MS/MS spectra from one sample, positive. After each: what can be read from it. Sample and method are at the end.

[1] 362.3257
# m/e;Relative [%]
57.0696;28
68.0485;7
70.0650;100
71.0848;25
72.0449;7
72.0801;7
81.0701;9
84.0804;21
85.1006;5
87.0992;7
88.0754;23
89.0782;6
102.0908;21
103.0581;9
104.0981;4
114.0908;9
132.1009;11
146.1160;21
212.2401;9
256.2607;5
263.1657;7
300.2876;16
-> The ion is C20H44NO4+. Estimated probability 1.00. Elutes at 14.1 min.
Peaks: 132.1009 C6H14NO2+; 114.0908 C6H12NO+; 102.0908 C5H12NO+; 88.0754 C4H10NO+; 85.1006 C6H13+; 84.0804 C5H10N+; 81.0701 C6H9+; 72.0801 C4H10N+; 72.0449 C3H6NO+; 71.0848 C5H11+; 70.0650 C4H8N+; 68.0485 C4H6N+; 57.0696 C4H9+
Chance of each structure: CCCCCCCCCCCCN(CCOCCO)CCOCCO as [M+H]+: 0.22; CCCCCCCCCCCC[N+](CCO)(CCO)CCOCCO as [M]+ (in silico): 0.07; something else: 0.71

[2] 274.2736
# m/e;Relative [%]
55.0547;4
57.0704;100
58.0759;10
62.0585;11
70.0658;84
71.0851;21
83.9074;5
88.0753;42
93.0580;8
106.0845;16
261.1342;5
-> The ion is C16H36NO2+. Estimated probability 0.99. Elutes at 14.3 min.
Peaks: 88.0753 C4H10NO+; 71.0851 C5H11+; 70.0658 C4H8N+; 57.0704 C4H9+; 55.0547 C4H7+
Chance of each structure: Lauryldiethanolamine, CCCCCCCCCCCCN(CCO)CCO as [M+H]+: 0.16; 2-[2-ethyldecyl(2-hydroxyethyl)amino]ethanol, CCCCCCCCC(CC)CN(CCO)CCO as [M+H]+: 0.05; Palmitic acid, CCCCCCCCCCCCCCCC(=O)O as [M+NH4]+: 0.04; something else: 0.75

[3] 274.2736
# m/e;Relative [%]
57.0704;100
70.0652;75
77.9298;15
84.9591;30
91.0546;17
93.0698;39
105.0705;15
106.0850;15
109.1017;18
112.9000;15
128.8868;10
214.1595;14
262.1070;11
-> C16H36NO2+; most likely C16H35NO2 as [M+H]+. No structure assigned. Likely class: Fatty Acyls. Estimated probability 0.94. Elutes at 14.7 min.
Peaks: 109.1017 C8H13+; 93.0698 C7H9+; 70.0652 C4H8N+; 57.0704 C4H9+
Chance of each structure: Lauryldiethanolamine, CCCCCCCCCCCCN(CCO)CCO as [M+H]+: 0.43; Ethyl myristate, CCCCCCCCCCCCCC(=O)OCC as [M+NH4]+: 0.07; something else: 0.50

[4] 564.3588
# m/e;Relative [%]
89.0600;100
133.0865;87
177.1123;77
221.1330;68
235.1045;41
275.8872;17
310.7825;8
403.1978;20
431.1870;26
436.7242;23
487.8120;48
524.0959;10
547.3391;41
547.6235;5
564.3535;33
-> The ion is C24H54NO13+. Likely class: Organooxygen compounds. Estimated probability 0.99. Elutes at 15.2 min.
Peaks: 564.3535 precursor; 221.1330 C17H17+; 177.1123 C8H17O4+; 133.0865 C6H13O3+; 89.0600 C4H9O2+

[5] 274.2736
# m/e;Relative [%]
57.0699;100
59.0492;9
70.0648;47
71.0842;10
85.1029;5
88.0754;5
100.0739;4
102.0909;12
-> The ion is C16H36NO2+. Estimated probability 0.99. Elutes at 14.1 min.
Peaks: 102.0909 C5H12NO+; 88.0754 C4H10NO+; 70.0648 C4H8N+; 59.0492 C3H7O+; 57.0699 C4H9+
Chance of each structure: Lauryldiethanolamine, CCCCCCCCCCCCN(CCO)CCO as [M+H]+: 0.16; 2-[2-ethyldecyl(2-hydroxyethyl)amino]ethanol, CCCCCCCCC(CC)CN(CCO)CCO as [M+H]+: 0.05; Palmitic acid, CCCCCCCCCCCCCCCC(=O)O as [M+NH4]+: 0.04; something else: 0.75

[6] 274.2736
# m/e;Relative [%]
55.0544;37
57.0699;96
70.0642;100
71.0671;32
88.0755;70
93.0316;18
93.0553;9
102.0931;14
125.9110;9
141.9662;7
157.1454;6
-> The ion is C16H36NO2+. Estimated probability 0.99. Elutes at 14.8 min.
Peaks: 88.0755 C4H10NO+; 70.0642 C4H8N+; 57.0699 C4H9+; 55.0544 C4H7+
Chance of each structure: Lauryldiethanolamine, CCCCCCCCCCCCN(CCO)CCO as [M+H]+: 0.16; 2-[2-ethyldecyl(2-hydroxyethyl)amino]ethanol, CCCCCCCCC(CC)CN(CCO)CCO as [M+H]+: 0.05; Palmitic acid, CCCCCCCCCCCCCCCC(=O)O as [M+NH4]+: 0.04; something else: 0.75

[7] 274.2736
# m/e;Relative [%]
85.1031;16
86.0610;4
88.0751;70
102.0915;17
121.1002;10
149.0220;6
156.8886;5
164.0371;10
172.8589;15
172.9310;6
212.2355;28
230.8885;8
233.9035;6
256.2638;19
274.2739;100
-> C16H36NO2+; most likely C16H35NO2 as [M+H]+. No structure assigned. Estimated probability 0.93. Elutes at 15.0 min.
Peaks: 274.2739 precursor; 256.2638 C16H34NO+ (H2O lost); 121.1002 C9H13+; 102.0915 C5H12NO+; 88.0751 C4H10NO+
Chance of each structure: Lauryldiethanolamine, CCCCCCCCCCCCN(CCO)CCO as [M+H]+: 0.43; Palmitic acid, CCCCCCCCCCCCCCCC(=O)O as [M+NH4]+: 0.10; something else: 0.47

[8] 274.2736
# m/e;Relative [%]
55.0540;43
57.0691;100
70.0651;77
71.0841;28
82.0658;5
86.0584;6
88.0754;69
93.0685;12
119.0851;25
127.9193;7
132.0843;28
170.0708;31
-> The ion is C16H36NO2+. Estimated probability 0.99. Elutes at 14.4 min.
Peaks: 88.0754 C4H10NO+; 82.0658 C5H8N+; 70.0651 C4H8N+; 57.0691 C4H9+; 55.0540 C4H7+
Chance of each structure: Lauryldiethanolamine, CCCCCCCCCCCCN(CCO)CCO as [M+H]+: 0.16; 2-[2-ethyldecyl(2-hydroxyethyl)amino]ethanol, CCCCCCCCC(CC)CN(CCO)CCO as [M+H]+: 0.05; Palmitic acid, CCCCCCCCCCCCCCCC(=O)O as [M+NH4]+: 0.04; something else: 0.75

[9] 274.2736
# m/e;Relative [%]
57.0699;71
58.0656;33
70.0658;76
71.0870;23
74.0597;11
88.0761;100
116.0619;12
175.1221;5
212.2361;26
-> The ion is C16H36NO2+. Estimated probability 0.99. Elutes at 14.2 min.
Peaks: 212.2361 C14H30N+ (C2H6O2 lost); 88.0761 C4H10NO+; 74.0597 C3H8NO+; 70.0658 C4H8N+; 58.0656 C3H8N+; 57.0699 C4H9+
Chance of each structure: Lauryldiethanolamine, CCCCCCCCCCCCN(CCO)CCO as [M+H]+: 0.16; 2-[2-ethyldecyl(2-hydroxyethyl)amino]ethanol, CCCCCCCCC(CC)CN(CCO)CCO as [M+H]+: 0.05; Palmitic acid, CCCCCCCCCCCCCCCC(=O)O as [M+NH4]+: 0.04; something else: 0.75

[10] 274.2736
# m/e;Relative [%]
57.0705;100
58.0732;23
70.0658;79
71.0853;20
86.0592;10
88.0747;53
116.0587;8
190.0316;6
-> The ion is C16H36NO2+. Estimated probability 0.99. Elutes at 14.4 min.
Peaks: 88.0747 C4H10NO+; 86.0592 C4H8NO+; 71.0853 C5H11+; 70.0658 C4H8N+; 57.0705 C4H9+
Chance of each structure: Lauryldiethanolamine, CCCCCCCCCCCCN(CCO)CCO as [M+H]+: 0.16; 2-[2-ethyldecyl(2-hydroxyethyl)amino]ethanol, CCCCCCCCC(CC)CN(CCO)CCO as [M+H]+: 0.05; Palmitic acid, CCCCCCCCCCCCCCCC(=O)O as [M+NH4]+: 0.04; something else: 0.75

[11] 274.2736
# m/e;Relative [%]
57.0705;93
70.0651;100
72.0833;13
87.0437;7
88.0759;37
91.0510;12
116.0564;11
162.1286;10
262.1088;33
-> The ion is C16H36NO2+. Estimated probability 0.99. Elutes at 14.5 min.
Peaks: 88.0759 C4H10NO+; 87.0437 C4H7O2+; 70.0651 C4H8N+; 57.0705 C4H9+
Chance of each structure: Lauryldiethanolamine, CCCCCCCCCCCCN(CCO)CCO as [M+H]+: 0.16; 2-[2-ethyldecyl(2-hydroxyethyl)amino]ethanol, CCCCCCCCC(CC)CN(CCO)CCO as [M+H]+: 0.05; Palmitic acid, CCCCCCCCCCCCCCCC(=O)O as [M+NH4]+: 0.04; something else: 0.75

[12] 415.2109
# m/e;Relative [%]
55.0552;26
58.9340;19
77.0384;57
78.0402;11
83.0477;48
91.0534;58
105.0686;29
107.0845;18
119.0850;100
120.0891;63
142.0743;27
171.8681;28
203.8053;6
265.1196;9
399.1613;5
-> The ion is C24H31O6+. Estimated probability 0.96. Elutes at 14.9 min.
Peaks: 119.0850 C9H11+; 107.0845 C8H11+; 91.0534 C7H7+; 77.0384 C6H5+; 55.0552 C4H7+

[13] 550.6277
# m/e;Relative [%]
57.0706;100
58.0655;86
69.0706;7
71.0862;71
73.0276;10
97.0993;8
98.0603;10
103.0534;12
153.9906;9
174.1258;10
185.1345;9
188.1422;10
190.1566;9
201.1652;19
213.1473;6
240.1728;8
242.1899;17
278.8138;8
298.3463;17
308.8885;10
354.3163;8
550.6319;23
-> The ion is C38H80N+. Likely class: Organonitrogen compounds. Estimated probability 0.97. Elutes at 14.6 min.
Peaks: 550.6319 precursor; 298.3463 C20H44N+; 71.0862 C5H11+; 69.0706 C5H9+; 58.0655 C3H8N+; 57.0706 C4H9+

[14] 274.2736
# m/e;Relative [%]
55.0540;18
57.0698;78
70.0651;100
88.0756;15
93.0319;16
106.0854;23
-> The ion is C16H36NO2+. Estimated probability 0.99. Elutes at 14.4 min.
Peaks: 106.0854 C4H12NO2+; 88.0756 C4H10NO+; 70.0651 C4H8N+; 57.0698 C4H9+; 55.0540 C4H7+
Chance of each structure: Lauryldiethanolamine, CCCCCCCCCCCCN(CCO)CCO as [M+H]+: 0.16; 2-[2-ethyldecyl(2-hydroxyethyl)amino]ethanol, CCCCCCCCC(CC)CN(CCO)CCO as [M+H]+: 0.05; Palmitic acid, CCCCCCCCCCCCCCCC(=O)O as [M+NH4]+: 0.04; something else: 0.75

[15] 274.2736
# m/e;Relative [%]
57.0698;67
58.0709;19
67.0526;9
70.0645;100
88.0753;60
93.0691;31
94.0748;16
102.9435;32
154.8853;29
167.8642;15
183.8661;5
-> The ion is C16H36NO2+. Estimated probability 1.00. Elutes at 14.9 min.
Peaks: 93.0691 C7H9+; 57.0698 C4H9+

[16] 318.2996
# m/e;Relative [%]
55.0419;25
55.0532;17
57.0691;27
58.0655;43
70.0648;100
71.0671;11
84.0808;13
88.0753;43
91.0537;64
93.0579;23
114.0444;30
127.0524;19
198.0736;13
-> The ion is C18H40NO3+. Estimated probability 0.90. Elutes at 14.3 min.
Peaks: 91.0537 C7H7+; 57.0691 C4H9+

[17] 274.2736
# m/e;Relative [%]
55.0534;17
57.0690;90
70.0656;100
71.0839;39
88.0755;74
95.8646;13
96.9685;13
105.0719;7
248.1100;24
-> The ion is C16H36NO2+. Estimated probability 0.99. Elutes at 14.6 min.
Peaks: 88.0755 C4H10NO+; 70.0656 C4H8N+; 57.0690 C4H9+; 55.0534 C4H7+
Chance of each structure: Lauryldiethanolamine, CCCCCCCCCCCCN(CCO)CCO as [M+H]+: 0.16; 2-[2-ethyldecyl(2-hydroxyethyl)amino]ethanol, CCCCCCCCC(CC)CN(CCO)CCO as [M+H]+: 0.05; Palmitic acid, CCCCCCCCCCCCCCCC(=O)O as [M+NH4]+: 0.04; something else: 0.75

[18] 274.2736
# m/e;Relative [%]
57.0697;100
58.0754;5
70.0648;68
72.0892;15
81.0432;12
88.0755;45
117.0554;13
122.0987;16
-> The ion is C16H36NO2+. Estimated probability 0.99. Elutes at 14.3 min.
Peaks: 88.0755 C4H10NO+; 70.0648 C4H8N+; 57.0697 C4H9+
Chance of each structure: Lauryldiethanolamine, CCCCCCCCCCCCN(CCO)CCO as [M+H]+: 0.16; 2-[2-ethyldecyl(2-hydroxyethyl)amino]ethanol, CCCCCCCCC(CC)CN(CCO)CCO as [M+H]+: 0.05; Palmitic acid, CCCCCCCCCCCCCCCC(=O)O as [M+NH4]+: 0.04; something else: 0.75

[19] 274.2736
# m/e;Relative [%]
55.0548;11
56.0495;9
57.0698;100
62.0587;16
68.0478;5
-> The ion is C16H36NO2+. Estimated probability 1.00. Elutes at 14.1 min.
Peaks: 57.0698 C4H9+; 56.0495 C3H6N+; 55.0548 C4H7+

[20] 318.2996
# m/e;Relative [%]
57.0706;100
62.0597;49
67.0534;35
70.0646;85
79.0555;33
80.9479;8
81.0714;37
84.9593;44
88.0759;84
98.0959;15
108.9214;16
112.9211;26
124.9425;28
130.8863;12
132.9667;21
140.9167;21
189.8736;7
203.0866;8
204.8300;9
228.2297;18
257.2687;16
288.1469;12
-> The ion is C18H40NO3+. Estimated probability 0.94. Elutes at 14.7 min.
Peaks: 98.0959 C6H12N+; 88.0759 C4H10NO+; 70.0646 C4H8N+; 67.0534 C5H7+; 62.0597 C2H8NO+; 57.0706 C4H9+

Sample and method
Sample origin: Tunicata
Mass spectrometer: 6545 Q-TOF LC/MS
Preparation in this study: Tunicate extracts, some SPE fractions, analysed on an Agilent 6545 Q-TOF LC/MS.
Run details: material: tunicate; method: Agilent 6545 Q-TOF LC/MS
Study: South African Tunicate 2018 collection in Algoa Bay
